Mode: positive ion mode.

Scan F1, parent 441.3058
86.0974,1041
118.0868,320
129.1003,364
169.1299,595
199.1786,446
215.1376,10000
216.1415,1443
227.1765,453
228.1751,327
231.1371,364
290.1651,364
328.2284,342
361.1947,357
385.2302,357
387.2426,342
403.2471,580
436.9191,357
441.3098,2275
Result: C22H41N4O5+; most likely C22H40N4O5 as [M+H]+. No structure assigned. Likely class: Polypeptides. Estimated probability 0.93. Retention time: 3.9 min.
Chance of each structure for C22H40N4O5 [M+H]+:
CC(C)CC(N)C(=O)NC(CC(C)C)C(=O)N1CCCC1C(=O)NC(C(=O)O)C(C)C (in silico): 0.05
CCC(C)C(NC(=O)C(N)CC(C)C)C(=O)N1CCCC1C(=O)NC(C(=O)O)C(C)C (in silico): 0.03
CCC(C)C(N)C(=O)NC(CC(C)C)C(=O)N1CCCC1C(=O)NC(C(=O)O)C(C)C (in silico): 0.03
other: 0.89

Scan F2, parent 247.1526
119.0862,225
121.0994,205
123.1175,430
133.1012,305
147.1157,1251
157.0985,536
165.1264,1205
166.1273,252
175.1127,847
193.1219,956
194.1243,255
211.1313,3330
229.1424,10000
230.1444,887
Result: C12H23O5+; most likely C12H22O5 as [M+H]+. No structure assigned. Estimated probability 0.99. Retention time: 3.4 min.
Chance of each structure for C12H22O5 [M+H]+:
3-hydroxydodecanedioic acid, O=C(O)CCCCCCCCC(O)CC(=O)O: 0.30
6-hydroxydodecanedioic acid, O=C(O)CCCCCC(O)CCCCC(=O)O: 0.05
5-hydroxydodecanedioic acid, O=C(O)CCCCCCC(O)CCCC(=O)O: 0.05
4-hydroxydodecanedioic acid, O=C(O)CCCCCCCC(O)CCC(=O)O (in silico): 0.05
other: 0.55

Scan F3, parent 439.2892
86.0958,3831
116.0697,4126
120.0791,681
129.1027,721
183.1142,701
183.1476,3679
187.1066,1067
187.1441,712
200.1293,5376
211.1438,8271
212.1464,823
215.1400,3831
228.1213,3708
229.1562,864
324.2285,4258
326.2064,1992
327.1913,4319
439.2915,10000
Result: C22H39N4O5+; most likely C22H38N4O5 as [M+H]+. No structure assigned. Likely class: Polypeptides. Estimated probability 0.96. Retention time: 3.3 min.
Chance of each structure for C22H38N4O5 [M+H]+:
CCC(C)C(N)C(=O)N1CCCC1C(=O)NC(CC(C)C)C(=O)N1CCCC1C(=O)O (in silico): 0.05
CC(C)CC(N)C(=O)N1CCCC1C(=O)NC(CC(C)C)C(=O)N1CCCC1C(=O)O (in silico): 0.04
CCC(C)C(NC(=O)C1CCCN1C(=O)C(N)CC(C)C)C(=O)N1CCCC1C(=O)O (in silico): 0.03
other: 0.88

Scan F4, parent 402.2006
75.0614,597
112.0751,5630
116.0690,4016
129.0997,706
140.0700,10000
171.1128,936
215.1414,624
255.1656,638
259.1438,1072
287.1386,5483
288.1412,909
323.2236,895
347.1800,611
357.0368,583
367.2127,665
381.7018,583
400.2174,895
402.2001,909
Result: C21H28N3O5+; most likely C21H27N3O5 as [M+H]+. No structure assigned. Likely class: Polypeptides. Estimated probability 0.93. Retention time: 3.3 min.
Chance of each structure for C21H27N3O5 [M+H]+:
CC(=O)N1CCCC1C(=O)NC(Cc1ccccc1)C(=O)N1CCCC1C(=O)O (in silico): 0.23
other: 0.77

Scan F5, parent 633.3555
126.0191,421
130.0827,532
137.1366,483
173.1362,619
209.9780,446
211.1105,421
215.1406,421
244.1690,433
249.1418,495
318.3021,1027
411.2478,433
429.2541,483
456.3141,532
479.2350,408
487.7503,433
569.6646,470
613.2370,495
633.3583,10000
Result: Unassigned. Retention time: 6.6 min.

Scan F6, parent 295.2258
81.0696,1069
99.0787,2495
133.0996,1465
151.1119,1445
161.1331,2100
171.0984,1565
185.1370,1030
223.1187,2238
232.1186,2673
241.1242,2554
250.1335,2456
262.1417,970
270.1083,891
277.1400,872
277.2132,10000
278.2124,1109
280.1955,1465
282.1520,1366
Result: The ion is C18H31O3+. Estimated probability 0.98. Retention time: 4.5 min.

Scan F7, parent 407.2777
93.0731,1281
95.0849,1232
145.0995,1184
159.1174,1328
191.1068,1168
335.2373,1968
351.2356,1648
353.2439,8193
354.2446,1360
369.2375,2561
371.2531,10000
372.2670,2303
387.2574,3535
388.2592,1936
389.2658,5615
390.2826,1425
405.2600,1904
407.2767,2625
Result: The ion is C24H39O5+. Likely class: Steroids and steroid derivatives. Estimated probability 1.00. Retention time: 5.0 min.

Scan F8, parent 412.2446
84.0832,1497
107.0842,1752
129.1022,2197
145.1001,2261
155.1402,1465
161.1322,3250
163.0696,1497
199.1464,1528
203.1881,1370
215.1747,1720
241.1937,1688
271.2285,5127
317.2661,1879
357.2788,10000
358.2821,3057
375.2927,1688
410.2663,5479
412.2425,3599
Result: [M+H]+ of LPE 13:0, C18H38NO7P (rule-based lipid annotation). The spectrum gives chain length, not branching or attachment site. Retention time: 6.1 min.

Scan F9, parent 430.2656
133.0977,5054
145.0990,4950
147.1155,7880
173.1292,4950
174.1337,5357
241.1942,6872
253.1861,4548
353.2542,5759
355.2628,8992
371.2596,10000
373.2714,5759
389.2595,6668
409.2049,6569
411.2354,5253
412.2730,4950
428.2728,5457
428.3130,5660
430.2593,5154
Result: No annotation. Retention time: 5.2 min.

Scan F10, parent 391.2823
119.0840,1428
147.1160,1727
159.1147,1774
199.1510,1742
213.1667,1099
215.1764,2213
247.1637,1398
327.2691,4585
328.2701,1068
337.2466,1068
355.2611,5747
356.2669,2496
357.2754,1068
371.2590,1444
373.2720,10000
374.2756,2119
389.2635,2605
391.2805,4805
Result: The ion is C24H39O4+. Likely class: Steroids and steroid derivatives. Estimated probability 1.00. Retention time: 5.8 min.

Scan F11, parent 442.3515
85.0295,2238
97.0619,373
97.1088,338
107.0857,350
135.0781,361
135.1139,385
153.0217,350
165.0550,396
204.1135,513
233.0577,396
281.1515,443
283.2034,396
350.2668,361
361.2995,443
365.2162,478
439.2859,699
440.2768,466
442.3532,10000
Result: acylcarnitine; CAR 18:1;O; C25H47NO5; [M+H]+. Only the carbons, unsaturation and extra oxygens of the chain are known. Retention time: 7.2 min.

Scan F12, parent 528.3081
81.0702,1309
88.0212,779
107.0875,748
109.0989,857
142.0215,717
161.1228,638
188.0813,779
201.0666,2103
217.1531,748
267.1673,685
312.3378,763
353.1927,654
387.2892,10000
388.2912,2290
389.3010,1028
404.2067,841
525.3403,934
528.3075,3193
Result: Fragments are those of a lysophosphatidylethanolamine. Mass fits LPE 22:5, C27H46NO7P, as [M+H]+. Retention time: 7.3 min.

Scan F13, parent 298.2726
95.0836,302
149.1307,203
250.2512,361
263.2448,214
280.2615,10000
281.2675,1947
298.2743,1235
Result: The ion is C18H36NO2+. Estimated probability 1.00. Retention time: 6.3 min.

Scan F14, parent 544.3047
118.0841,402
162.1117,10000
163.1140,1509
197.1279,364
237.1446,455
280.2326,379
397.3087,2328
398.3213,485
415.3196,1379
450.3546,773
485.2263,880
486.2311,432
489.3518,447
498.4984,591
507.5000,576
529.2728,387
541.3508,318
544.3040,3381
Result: Not annotated. Retention time: 5.9 min.

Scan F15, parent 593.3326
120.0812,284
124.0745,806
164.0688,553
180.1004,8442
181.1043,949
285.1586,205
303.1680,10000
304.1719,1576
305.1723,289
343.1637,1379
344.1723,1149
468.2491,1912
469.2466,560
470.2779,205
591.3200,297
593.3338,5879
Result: C33H45N4O6+; most likely C33H44N4O6 as [M+H]+. No structure assigned. Likely class: Tetrapyrroles and derivatives. Estimated probability 0.98. Retention time: 5.7 min.
Chance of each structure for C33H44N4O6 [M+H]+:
Urobilinogen, CCC1=C(C)C(Cc2[nH]c(Cc3[nH]c(CC4NC(=O)C(C)=C4CC)c(C)c3CCC(=O)O)c(CCC(=O)O)c2C)NC1=O: 0.47
CCC1=C(C)C(Cc2[nH]c(Cc3[nH]c(CC4NC(=O)C(CC)=C4C)c(C)c3CCC(=O)O)c(CCC(=O)O)c2C)NC1=O: 0.14
other: 0.39

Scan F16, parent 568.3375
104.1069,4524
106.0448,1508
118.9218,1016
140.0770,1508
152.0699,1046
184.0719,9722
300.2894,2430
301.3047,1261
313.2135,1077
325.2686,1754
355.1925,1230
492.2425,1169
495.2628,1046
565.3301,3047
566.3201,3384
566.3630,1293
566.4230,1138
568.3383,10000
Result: [M+H]+ of LPC 22:6, C30H50NO7P (rule-based lipid annotation). Retention time: 7.3 min.

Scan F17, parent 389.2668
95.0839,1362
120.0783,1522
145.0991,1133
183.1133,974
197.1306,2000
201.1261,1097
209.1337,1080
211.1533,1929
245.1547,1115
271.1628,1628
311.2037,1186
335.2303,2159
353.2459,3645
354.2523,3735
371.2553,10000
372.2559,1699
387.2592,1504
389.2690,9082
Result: The ion is C24H37O4+. Likely class: Steroids and steroid derivatives. Estimated probability 0.99. Retention time: 3.8 min.

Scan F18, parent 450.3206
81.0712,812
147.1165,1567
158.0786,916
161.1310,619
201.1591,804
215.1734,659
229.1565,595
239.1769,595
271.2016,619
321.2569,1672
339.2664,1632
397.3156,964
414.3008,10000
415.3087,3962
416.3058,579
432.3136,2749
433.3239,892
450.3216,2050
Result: Level 3: C26H43NO5 | [M+H]+ | Glycoursodeoxycholic acid or isomer | CC(CCC(O)=NCC(=O)O)C1CCC2C3C(O)CC4CC(O)CCC4(C)C3CCC12C. (Lipids and lipid-like molecules / Steroids and steroid derivatives). Retention time: 5.9 min.

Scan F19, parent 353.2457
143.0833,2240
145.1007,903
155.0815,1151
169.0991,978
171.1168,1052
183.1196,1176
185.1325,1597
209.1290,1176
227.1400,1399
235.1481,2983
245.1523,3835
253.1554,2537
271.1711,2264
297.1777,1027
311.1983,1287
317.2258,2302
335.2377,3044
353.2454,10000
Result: The ion is C24H33O2+. Likely class: Steroids and steroid derivatives. Estimated probability 1.00. Retention time: 5.2 min.

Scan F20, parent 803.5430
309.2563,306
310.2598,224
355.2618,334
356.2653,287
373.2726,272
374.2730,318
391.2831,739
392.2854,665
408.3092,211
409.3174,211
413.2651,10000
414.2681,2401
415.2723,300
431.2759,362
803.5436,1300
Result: The ion is C48H76NaO8+. Likely class: Steroids and steroid derivatives. Estimated probability 1.00. Retention time: 6.3 min.

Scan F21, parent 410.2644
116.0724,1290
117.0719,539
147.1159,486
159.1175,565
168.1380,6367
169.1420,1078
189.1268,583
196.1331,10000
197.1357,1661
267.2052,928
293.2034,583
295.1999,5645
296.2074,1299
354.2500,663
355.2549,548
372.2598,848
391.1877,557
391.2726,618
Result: C21H36N3O5+; most likely C21H35N3O5 as [M+H]+. No structure assigned. Likely class: Carboxylic acids and derivatives. Estimated probability 0.95. Retention time: 4.3 min.

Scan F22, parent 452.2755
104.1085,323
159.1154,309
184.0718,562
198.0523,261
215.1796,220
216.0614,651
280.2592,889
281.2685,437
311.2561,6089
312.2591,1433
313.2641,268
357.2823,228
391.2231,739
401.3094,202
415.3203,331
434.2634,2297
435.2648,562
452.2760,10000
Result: The ion is C21H43NO7P+. Likely class: Glycerophospholipids. Estimated probability 1.00. Retention time: 6.9 min.

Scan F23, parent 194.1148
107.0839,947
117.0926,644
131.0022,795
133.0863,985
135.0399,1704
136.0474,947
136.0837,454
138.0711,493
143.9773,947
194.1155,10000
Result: Unknown. Retention time: 6.6 min.

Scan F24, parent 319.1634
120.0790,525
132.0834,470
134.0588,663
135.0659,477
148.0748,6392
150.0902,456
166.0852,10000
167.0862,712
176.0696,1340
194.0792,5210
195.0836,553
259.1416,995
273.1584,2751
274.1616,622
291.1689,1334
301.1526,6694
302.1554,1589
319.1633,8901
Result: C17H23N2O4+; most likely C17H22N2O4 as [M+H]+. No structure assigned. Estimated probability 0.94. Retention time: 3.6 min.

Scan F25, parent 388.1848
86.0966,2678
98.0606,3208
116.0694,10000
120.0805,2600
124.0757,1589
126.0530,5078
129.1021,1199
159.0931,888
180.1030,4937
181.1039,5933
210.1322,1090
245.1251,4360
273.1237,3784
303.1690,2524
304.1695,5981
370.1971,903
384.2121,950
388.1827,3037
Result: C20H26N3O5+; most likely C20H25N3O5 as [M+H]+. No structure assigned. Likely class: Carboxylic acids and derivatives. Estimated probability 0.93. Retention time: 3.2 min.
Chance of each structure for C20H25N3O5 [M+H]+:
O=CN1CCCC1C(=O)NC(Cc1ccccc1)C(=O)N1CCCC1C(=O)O (in silico): 0.20
other: 0.80

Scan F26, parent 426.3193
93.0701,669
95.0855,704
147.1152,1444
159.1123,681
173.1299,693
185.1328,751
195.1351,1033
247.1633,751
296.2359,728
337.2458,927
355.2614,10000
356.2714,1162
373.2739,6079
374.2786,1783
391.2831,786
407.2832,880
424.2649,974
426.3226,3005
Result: Level 3: C24H40O5 | [M+NH4]+ | cholic acid or isomer | CC(CCC(=O)O)C1CCC2C3C(O)CC4CC(O)CCC4(C)C3CC(O)C12C. Belongs to Lipids and lipid-like molecules / Steroids and steroid derivatives. Retention time: 5.3 min.

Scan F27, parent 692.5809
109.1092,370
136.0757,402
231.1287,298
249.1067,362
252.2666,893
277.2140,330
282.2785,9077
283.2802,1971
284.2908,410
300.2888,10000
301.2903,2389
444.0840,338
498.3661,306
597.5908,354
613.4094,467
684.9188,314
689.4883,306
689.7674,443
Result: Unknown. Retention time: 6.8 min.

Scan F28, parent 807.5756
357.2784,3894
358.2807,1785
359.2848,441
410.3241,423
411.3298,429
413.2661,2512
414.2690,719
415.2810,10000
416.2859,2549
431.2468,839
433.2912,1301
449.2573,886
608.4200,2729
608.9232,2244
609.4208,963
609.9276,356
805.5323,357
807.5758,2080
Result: The ion is C48H80NaO8+. Likely class: Steroids and steroid derivatives. Estimated probability 1.00. Retention time: 6.8 min.

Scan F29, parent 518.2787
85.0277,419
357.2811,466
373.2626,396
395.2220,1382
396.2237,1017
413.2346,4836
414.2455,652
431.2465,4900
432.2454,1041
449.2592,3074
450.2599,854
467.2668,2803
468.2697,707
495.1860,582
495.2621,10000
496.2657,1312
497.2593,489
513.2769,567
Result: No annotation. Retention time: 6.2 min.

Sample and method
Species: Mus musculus
Instrument: maXis
Preparation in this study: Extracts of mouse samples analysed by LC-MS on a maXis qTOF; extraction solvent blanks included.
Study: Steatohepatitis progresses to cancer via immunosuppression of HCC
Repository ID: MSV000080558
